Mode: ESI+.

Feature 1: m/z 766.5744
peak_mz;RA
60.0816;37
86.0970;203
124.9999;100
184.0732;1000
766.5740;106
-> ether phosphatidylcholine; PC O-36:5; C44H80NO7P; [M+H]+. Sum composition; the individual chains are not resolved. It comes off at 13.5 min.
Peaks: m/z 86.0970 C5H12N+; m/z 124.9999 C2H6O4P+; m/z 184.0732 C5H15NO4P+; m/z 766.5740 C44H81NO7P+ precursor

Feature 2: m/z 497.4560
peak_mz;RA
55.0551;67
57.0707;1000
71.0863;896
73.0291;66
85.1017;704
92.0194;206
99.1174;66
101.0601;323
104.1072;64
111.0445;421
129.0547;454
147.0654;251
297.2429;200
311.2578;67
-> The ion is C31H61O4+. Class: Fatty Acyls. It comes off at 13.5 min.
Peaks: m/z 55.0551 C4H7+; m/z 57.0707 C4H9+; m/z 71.0863 C5H11+; m/z 73.0291 C3H5O2+; m/z 85.1017 C6H13+; m/z 99.1174 C7H15+; m/z 101.0601 C5H9O2+; m/z 111.0445 C6H7O2+; m/z 129.0547 C6H9O3+; m/z 147.0654 C6H11O4+; m/z 297.2429 C18H33O3+

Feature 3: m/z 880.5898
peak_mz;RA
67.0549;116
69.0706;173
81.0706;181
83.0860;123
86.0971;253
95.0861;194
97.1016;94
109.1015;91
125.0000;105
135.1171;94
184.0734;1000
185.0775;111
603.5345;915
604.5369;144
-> The ion is C45H87NO13P+. Class: Glycerophospholipids. It comes off at 13.5 min.
Peaks: m/z 67.0549 C5H7+; m/z 69.0706 C5H9+; m/z 81.0706 C6H9+; m/z 83.0860 C6H11+; m/z 95.0861 C7H11+; m/z 97.1016 C7H13+; m/z 109.1015 C8H13+; m/z 125.0000 C2H6O4P+; m/z 135.1171 C10H15+; m/z 184.0734 C5H15NO4P+

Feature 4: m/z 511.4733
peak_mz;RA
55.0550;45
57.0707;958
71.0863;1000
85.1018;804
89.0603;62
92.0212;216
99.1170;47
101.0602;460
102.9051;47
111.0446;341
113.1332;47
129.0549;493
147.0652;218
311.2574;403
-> The ion is C32H63O4+. Class: Fatty Acyls. It comes off at 13.5 min.
Peaks: m/z 55.0550 C4H7+; m/z 57.0707 C4H9+; m/z 71.0863 C5H11+; m/z 85.1018 C6H13+; m/z 99.1170 C7H15+; m/z 101.0602 C5H9O2+; m/z 111.0446 C6H7O2+; m/z 113.1332 C8H17+; m/z 129.0549 C6H9O3+; m/z 147.0652 C6H11O4+

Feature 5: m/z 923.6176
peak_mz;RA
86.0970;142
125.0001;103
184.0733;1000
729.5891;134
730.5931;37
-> No confident match or formula. It comes off at 13.6 min.

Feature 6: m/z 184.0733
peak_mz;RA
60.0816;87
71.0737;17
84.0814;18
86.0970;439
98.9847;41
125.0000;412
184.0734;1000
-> The ion is C5H15NO4P+. It comes off at 13.6 min.
Peaks: m/z 60.0816 C3H10N+; m/z 84.0814 C5H10N+; m/z 86.0970 C5H12N+; m/z 98.9847 H4O4P+; m/z 125.0000 C2H6O4P+; m/z 184.0734 C5H15NO4P+ precursor

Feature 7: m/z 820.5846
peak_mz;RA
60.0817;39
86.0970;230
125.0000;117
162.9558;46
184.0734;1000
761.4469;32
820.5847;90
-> The ion is C47H83NO8P+. Class: Glycerophospholipids. It comes off at 13.6 min.
Peaks: m/z 86.0970 C5H12N+; m/z 125.0000 C2H6O4P+; m/z 184.0734 C5H15NO4P+; m/z 820.5847 C47H83NO8P+ precursor

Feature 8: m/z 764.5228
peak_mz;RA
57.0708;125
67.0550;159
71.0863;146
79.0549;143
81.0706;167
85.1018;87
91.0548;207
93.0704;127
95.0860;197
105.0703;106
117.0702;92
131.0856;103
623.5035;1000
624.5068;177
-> Level 3: PE 38:6 | C43H74NO8P | [M+H]+. It comes off at 13.6 min.
Peaks: m/z 57.0708 C4H9+; m/z 67.0550 C5H7+; m/z 71.0863 C5H11+; m/z 79.0549 C6H7+; m/z 81.0706 C6H9+; m/z 85.1018 C6H13+; m/z 91.0548 C7H7+; m/z 93.0704 C7H9+; m/z 95.0860 C7H11+; m/z 105.0703 C8H9+; m/z 117.0702 C9H9+; m/z 131.0856 C10H11+

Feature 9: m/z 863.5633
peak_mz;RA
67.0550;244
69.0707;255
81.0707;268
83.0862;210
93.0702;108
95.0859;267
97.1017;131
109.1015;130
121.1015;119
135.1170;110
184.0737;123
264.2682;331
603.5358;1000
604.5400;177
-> Likely formula C45H83O13P ([M+H]+, ion C45H84O13P+). Class: Glycerophospholipids. It comes off at 13.6 min.
Peaks: m/z 67.0550 C5H7+; m/z 69.0707 C5H9+; m/z 81.0707 C6H9+; m/z 83.0862 C6H11+; m/z 93.0702 C7H9+; m/z 95.0859 C7H11+; m/z 97.1017 C7H13+; m/z 109.1015 C8H13+; m/z 121.1015 C9H13+; m/z 135.1170 C10H15+; m/z 184.0737 C9H12O4+•; m/z 603.5358 C39H71O4+

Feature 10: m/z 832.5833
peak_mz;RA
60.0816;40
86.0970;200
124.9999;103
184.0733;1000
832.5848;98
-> Level 3: PC 40:7 | C48H82NO8P | [M+H]+. It comes off at 13.6 min.
Peaks: m/z 86.0970 C5H12N+; m/z 124.9999 C2H6O4P+; m/z 184.0733 C5H15NO4P+; m/z 832.5848 C48H83NO8P+ precursor

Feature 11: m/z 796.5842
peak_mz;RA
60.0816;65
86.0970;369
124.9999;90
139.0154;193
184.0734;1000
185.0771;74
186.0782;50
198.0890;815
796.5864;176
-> The ion is C45H83NO8P+. Class: Glycerophospholipids. It comes off at 13.6 min.
Peaks: m/z 60.0816 C3H10N+; m/z 86.0970 C5H12N+; m/z 124.9999 C2H6O4P+; m/z 139.0154 C3H8O4P+; m/z 184.0734 C5H15NO4P+; m/z 198.0890 C6H17NO4P+; m/z 796.5864 C45H83NO8P+ precursor

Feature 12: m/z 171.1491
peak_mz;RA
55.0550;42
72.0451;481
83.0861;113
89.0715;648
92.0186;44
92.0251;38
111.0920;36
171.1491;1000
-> Likely formula C9H18N2O ([M+H]+, ion C9H19N2O+). It comes off at 13.7 min.
Peaks: m/z 55.0550 C4H7+; m/z 72.0451 C3H6NO+; m/z 83.0861 C6H11+; m/z 89.0715 C3H9N2O+; m/z 111.0920 C6H11N2+; m/z 171.1491 C9H19N2O+ precursor
Candidates for C9H18N2O [M+H]+, with the chance of each: 3-Cyclohexyl-1,1-dimethylurea, CN(C)C(=O)NC1CCCCC1, p=28%; other, p=72%

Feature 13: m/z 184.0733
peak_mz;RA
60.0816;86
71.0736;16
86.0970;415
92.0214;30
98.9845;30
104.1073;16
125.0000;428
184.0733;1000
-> The ion is C5H15NO4P+. It comes off at 13.7 min.
Peaks: m/z 60.0816 C3H10N+; m/z 86.0970 C5H12N+; m/z 98.9845 H4O4P+; m/z 125.0000 C2H6O4P+; m/z 184.0733 C5H15NO4P+ precursor

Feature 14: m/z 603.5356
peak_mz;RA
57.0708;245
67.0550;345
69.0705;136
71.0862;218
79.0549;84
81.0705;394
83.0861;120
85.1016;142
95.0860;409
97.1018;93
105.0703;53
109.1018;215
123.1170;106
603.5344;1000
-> Likely formula C39H72O5 ([M+H-H2O]+, ion C39H71O4+). Class: Glycerolipids. It comes off at 13.7 min.
Peaks: m/z 57.0708 C4H9+; m/z 67.0550 C5H7+; m/z 69.0705 C5H9+; m/z 71.0862 C5H11+; m/z 79.0549 C6H7+; m/z 81.0705 C6H9+; m/z 83.0861 C6H11+; m/z 85.1016 C6H13+; m/z 95.0860 C7H11+; m/z 97.1018 C7H13+; m/z 105.0703 C8H9+; m/z 109.1018 C8H13+; m/z 123.1170 C9H15+; m/z 603.5344 C39H71O4+ precursor

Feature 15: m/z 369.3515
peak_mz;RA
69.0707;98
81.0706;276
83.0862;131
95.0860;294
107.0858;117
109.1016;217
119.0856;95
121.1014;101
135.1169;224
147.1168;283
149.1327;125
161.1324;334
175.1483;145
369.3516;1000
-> The ion is C27H45+. Class: Steroids and steroid derivatives. It comes off at 13.7 min.
Peaks: m/z 69.0707 C5H9+; m/z 81.0706 C6H9+; m/z 83.0862 C6H11+; m/z 95.0860 C7H11+; m/z 107.0858 C8H11+; m/z 109.1016 C8H13+; m/z 119.0856 C9H11+; m/z 121.1014 C9H13+; m/z 135.1169 C10H15+; m/z 147.1168 C11H15+; m/z 149.1327 C11H17+; m/z 161.1324 C12H17+; m/z 175.1483 C13H19+; m/z 369.3516 C27H45+ precursor
Candidates, with the chance of each: Cholestan-3-One, CC(C)CCCC(C)C1CCC2C3CCC4CC(=O)CCC4(C)C3CCC12C as [M+H-H2O]+, p=18%; 5-beta-cholestan-3-beta,6-beta-diol, CC(C)CCCC(C)C1CCC2C3CC(O)C4CC(O)CCC4(C)C3CCC12C as [M+H-2H2O]+, p=7%; 5beta-cholestane-3alpha,7alpha-diol, CC(C)CCCC(C)C1CCC2C3C(O)CC4CC(O)CCC4(C)C3CCC12C as [M+H-2H2O]+, p=6%; 5alpha-Hydroxycholesterol, CC(C)CCCC(C)C1CCC2C3CCC4(O)CC(O)CCC4(C)C3CCC12C as [M+H-2H2O]+, p=6%; CC(C)CCCC(C)C1CCC2C3CCC4CC(O)CC(O)C4(C)C3CCC12C as [M+H-2H2O]+, p=5%; other, p=58%

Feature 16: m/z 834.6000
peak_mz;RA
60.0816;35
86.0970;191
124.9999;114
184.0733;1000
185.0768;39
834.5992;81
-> Fragments are those of a phosphatidylcholine. Mass fits PC 40:6, C48H84NO8P, as [M+H]+. Only the total of carbons and double bonds is known. It comes off at 13.8 min.
Peaks: m/z 86.0970 C5H12N+; m/z 124.9999 C2H6O4P+; m/z 184.0733 C5H15NO4P+; m/z 834.5992 C48H85NO8P+ precursor

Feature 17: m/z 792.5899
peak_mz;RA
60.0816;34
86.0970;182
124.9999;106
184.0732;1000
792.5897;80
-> [M+H]+ of PC O-38:6, C46H82NO7P (rule-based lipid annotation). Sum composition; the individual chains are not resolved. It comes off at 13.8 min.
Peaks: m/z 86.0970 C5H12N+; m/z 124.9999 C2H6O4P+; m/z 184.0732 C5H15NO4P+; m/z 792.5897 C46H83NO7P+ precursor

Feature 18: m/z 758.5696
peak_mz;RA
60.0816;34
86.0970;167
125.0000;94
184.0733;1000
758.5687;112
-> Level 3: PC 34:2 | C42H80NO8P | [M+H]+. Only the total of carbons and double bonds is known. It comes off at 13.8 min.
Peaks: m/z 86.0970 C5H12N+; m/z 125.0000 C2H6O4P+; m/z 184.0733 C5H15NO4P+; m/z 758.5687 C42H81NO8P+ precursor

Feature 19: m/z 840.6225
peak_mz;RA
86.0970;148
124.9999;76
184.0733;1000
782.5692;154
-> No confident match or formula. It comes off at 13.8 min.

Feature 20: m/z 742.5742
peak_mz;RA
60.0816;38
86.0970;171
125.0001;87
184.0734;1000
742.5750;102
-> Lipid: PC O-34:3 (C42H80NO7P, [M+H]+). It comes off at 13.8 min.
Peaks: m/z 86.0970 C5H12N+; m/z 125.0001 C2H6O4P+; m/z 184.0734 C5H15NO4P+; m/z 742.5750 C42H81NO7P+ precursor

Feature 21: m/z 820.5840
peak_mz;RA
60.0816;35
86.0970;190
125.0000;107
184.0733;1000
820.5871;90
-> The ion is C47H83NO8P+. Class: Glycerophospholipids. It comes off at 13.9 min.
Peaks: m/z 86.0970 C5H12N+; m/z 125.0000 C2H6O4P+; m/z 184.0733 C5H15NO4P+; m/z 820.5871 C47H83NO8P+ precursor

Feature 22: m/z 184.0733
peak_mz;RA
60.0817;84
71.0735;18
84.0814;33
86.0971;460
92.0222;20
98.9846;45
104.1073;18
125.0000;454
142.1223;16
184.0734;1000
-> The ion is C5H15NO4P+. It comes off at 13.9 min.
Peaks: m/z 60.0817 C3H10N+; m/z 84.0814 C5H10N+; m/z 86.0971 C5H12N+; m/z 98.9846 H4O4P+; m/z 125.0000 C2H6O4P+; m/z 184.0734 C5H15NO4P+ precursor

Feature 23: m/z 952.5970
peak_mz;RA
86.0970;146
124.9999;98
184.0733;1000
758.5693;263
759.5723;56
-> No annotation. It comes off at 13.9 min.

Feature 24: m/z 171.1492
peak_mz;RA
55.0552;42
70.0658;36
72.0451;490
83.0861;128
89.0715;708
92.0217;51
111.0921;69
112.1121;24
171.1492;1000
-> Likely formula C9H18N2O ([M+H]+, ion C9H19N2O+). It comes off at 13.9 min.
Peaks: m/z 55.0552 C4H7+; m/z 70.0658 C4H8N+; m/z 72.0451 C3H6NO+; m/z 83.0861 C6H11+; m/z 89.0715 C3H9N2O+; m/z 111.0921 C6H11N2+; m/z 171.1492 C9H19N2O+ precursor
Candidates for C9H18N2O [M+H]+, with the chance of each: 3-Cyclohexyl-1,1-dimethylurea, CN(C)C(=O)NC1CCCCC1, p=28%; other, p=72%

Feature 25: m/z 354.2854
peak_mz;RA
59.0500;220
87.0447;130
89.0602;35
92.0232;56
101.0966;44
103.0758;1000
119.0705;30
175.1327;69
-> Likely formula C17H36O6 ([M+NH4]+, ion C17H40NO6+). Class: Organooxygen compounds. It comes off at 13.9 min.
Peaks: m/z 59.0500 C3H7O+; m/z 87.0447 C4H7O2+; m/z 101.0966 C6H13O+; m/z 103.0758 C5H11O2+; m/z 175.1327 C9H19O3+
Candidates for C17H36O6 [M+NH4]+, with the chance of each: CCCCOCCOCCOCOCCOCCOCCCC, p=42%; other, p=58%

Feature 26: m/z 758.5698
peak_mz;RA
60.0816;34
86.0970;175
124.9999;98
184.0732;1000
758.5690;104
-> Level 3: PC 34:2 | C42H80NO8P | [M+H]+. Sum composition; the individual chains are not resolved. Possibly an in-source product of scan 23. It comes off at 13.9 min.
Peaks: m/z 86.0970 C5H12N+; m/z 124.9999 C2H6O4P+; m/z 184.0732 C5H15NO4P+; m/z 758.5690 C42H81NO8P+ precursor

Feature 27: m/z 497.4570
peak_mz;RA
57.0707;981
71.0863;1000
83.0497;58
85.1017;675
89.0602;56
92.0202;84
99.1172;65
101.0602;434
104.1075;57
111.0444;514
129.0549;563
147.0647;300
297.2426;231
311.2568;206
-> The ion is C31H61O4+. Class: Fatty Acyls. It comes off at 13.9 min.
Peaks: m/z 57.0707 C4H9+; m/z 71.0863 C5H11+; m/z 83.0497 C5H7O+; m/z 85.1017 C6H13+; m/z 99.1172 C7H15+; m/z 101.0602 C5H9O2+; m/z 111.0444 C6H7O2+; m/z 129.0549 C6H9O3+; m/z 297.2426 C18H33O3+

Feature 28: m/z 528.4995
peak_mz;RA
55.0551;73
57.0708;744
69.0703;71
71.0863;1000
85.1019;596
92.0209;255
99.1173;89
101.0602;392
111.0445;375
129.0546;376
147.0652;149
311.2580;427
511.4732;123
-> Likely formula C32H62O4 ([M+NH4]+, ion C32H66NO4+). Class: Fatty Acyls. It comes off at 13.9 min.
Peaks: m/z 55.0551 C4H7+; m/z 57.0708 C4H9+; m/z 69.0703 C5H9+; m/z 71.0863 C5H11+; m/z 85.1019 C6H13+; m/z 99.1173 C7H15+; m/z 101.0602 C5H9O2+; m/z 111.0445 C6H7O2+; m/z 129.0546 C6H9O3+; m/z 147.0652 C6H11O4+; m/z 511.4732 C32H63O4+
Candidates for C32H62O4 [M+NH4]+, with the chance of each: bis(11-methyldodecyl) hexanedioate, CC(C)CCCCCCCCCCOC(=O)CCCCC(=O)OCCCCCCCCCCC(C)C, p=23%; ditridecyl hexanedioate, CCCCCCCCCCCCCOC(=O)CCCCC(=O)OCCCCCCCCCCCCC, p=6%; bis(3-butylnonyl) hexanedioate, CCCCCCC(CCCC)CCOC(=O)CCCCC(=O)OCCC(CCCC)CCCCCC, p=5%; other, p=66%

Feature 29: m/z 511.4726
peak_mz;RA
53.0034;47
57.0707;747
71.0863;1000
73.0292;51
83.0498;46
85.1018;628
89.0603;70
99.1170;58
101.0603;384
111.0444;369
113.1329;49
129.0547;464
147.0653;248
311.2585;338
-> The ion is C32H63O4+. Class: Fatty Acyls. It comes off at 13.9 min.
Peaks: m/z 53.0034 C3HO+; m/z 57.0707 C4H9+; m/z 71.0863 C5H11+; m/z 73.0292 C3H5O2+; m/z 83.0498 C5H7O+; m/z 85.1018 C6H13+; m/z 99.1170 C7H15+; m/z 101.0603 C5H9O2+; m/z 111.0444 C6H7O2+; m/z 113.1329 C8H17+; m/z 129.0547 C6H9O3+; m/z 147.0653 C6H11O4+; m/z 311.2585 C19H35O3+

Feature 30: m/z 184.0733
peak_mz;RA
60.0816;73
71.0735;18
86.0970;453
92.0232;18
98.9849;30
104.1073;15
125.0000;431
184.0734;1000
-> The ion is C5H15NO4P+. May be an in-source fragment. It comes off at 14.0 min.
Peaks: m/z 60.0816 C3H10N+; m/z 86.0970 C5H12N+; m/z 98.9849 H4O4P+; m/z 125.0000 C2H6O4P+; m/z 184.0734 C5H15NO4P+ precursor

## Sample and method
Sample origin: Homo sapiens
MS platform: Q-Exactive MS
Study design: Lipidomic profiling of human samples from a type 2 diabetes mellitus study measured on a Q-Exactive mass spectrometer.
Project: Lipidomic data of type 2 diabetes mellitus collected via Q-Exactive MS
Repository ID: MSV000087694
